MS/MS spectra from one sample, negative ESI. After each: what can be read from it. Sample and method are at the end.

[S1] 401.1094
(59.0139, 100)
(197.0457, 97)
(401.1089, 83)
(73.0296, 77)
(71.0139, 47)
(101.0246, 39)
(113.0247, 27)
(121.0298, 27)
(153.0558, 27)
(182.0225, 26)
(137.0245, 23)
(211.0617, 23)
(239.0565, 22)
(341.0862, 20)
Ion formula C17H21O11-; adduct and structure open. Likely class: Tannins. Energy setting: 27.5.
Peak assignments: 401.1089 = C17H21O11- precursor; 239.0565 = C11H11O6-; 211.0617 = C10H11O5-; 197.0457 = C9H9O5-; 182.0225 = C8H6O5-•; 153.0558 = C8H9O3-; 137.0245 = C7H5O3-; 121.0298 = C7H5O2-; 113.0247 = C5H5O3-; 101.0246 = C4H5O3-; 73.0296 = C3H5O2-; 71.0139 = C3H3O2-; 59.0139 = C2H3O2-

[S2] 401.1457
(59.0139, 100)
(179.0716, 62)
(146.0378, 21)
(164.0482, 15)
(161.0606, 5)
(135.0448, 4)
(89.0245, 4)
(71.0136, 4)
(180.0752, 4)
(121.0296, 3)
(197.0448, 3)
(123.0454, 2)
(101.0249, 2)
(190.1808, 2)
Ion formula C18H25O10-; adduct and structure open. Likely class: Organooxygen compounds. Energy setting: 27.5.
Peak assignments: 179.0716 = C10H11O3-; 164.0482 = C9H8O3-•; 161.0606 = C10H9O2-; 146.0378 = C9H6O2-•; 59.0139 = C2H3O2-

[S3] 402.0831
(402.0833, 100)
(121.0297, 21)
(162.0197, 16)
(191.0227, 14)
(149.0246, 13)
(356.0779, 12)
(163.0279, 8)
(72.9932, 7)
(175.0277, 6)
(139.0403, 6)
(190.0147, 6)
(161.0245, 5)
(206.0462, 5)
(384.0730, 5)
Ion formula C19H16NO9-; adduct and structure open. Energy setting: 27.5.
Peak assignments: 402.0833 = C19H16NO9- precursor; 384.0730 = C19H14NO8- (loss of H2O); 356.0779 = C18H14NO7- (loss of CH2O2); 206.0462 = C10H8NO4-; 191.0227 = C9H5NO4-•; 175.0277 = C9H5NO3-•; 163.0279 = C8H5NO3-•; 161.0245 = C9H5O3-; 149.0246 = C8H5O3-; 139.0403 = C7H7O3-; 121.0297 = C7H5O2-; 72.9932 = C2HO3-

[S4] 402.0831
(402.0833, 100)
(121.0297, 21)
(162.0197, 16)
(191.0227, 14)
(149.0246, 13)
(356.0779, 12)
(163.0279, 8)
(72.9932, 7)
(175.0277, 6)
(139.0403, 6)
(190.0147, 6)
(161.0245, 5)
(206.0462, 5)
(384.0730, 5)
Ion formula C19H16NO9-; adduct and structure open. Energy setting: 27.5.
Peak assignments: 402.0833 = C19H16NO9- precursor; 384.0730 = C19H14NO8- (loss of H2O); 356.0779 = C18H14NO7- (loss of CH2O2); 206.0462 = C10H8NO4-; 191.0227 = C9H5NO4-•; 175.0277 = C9H5NO3-•; 163.0279 = C8H5NO3-•; 161.0245 = C9H5O3-; 149.0246 = C8H5O3-; 139.0403 = C7H7O3-; 121.0297 = C7H5O2-; 72.9932 = C2HO3-

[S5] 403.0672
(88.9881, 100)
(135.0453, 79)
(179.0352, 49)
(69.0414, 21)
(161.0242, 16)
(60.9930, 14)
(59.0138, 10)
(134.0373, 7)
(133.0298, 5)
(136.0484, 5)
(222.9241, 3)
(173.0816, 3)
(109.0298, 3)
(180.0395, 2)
Best ion formula, uncertain: C19H15O10-. Energy setting: 27.5.
Peak assignments: 179.0352 = C9H7O4-; 161.0242 = C9H5O3-; 135.0453 = C8H7O2-; 133.0298 = C8H5O2-; 88.9881 = C2HO4-; 60.9930 = CHO3-; 59.0138 = C2H3O2-
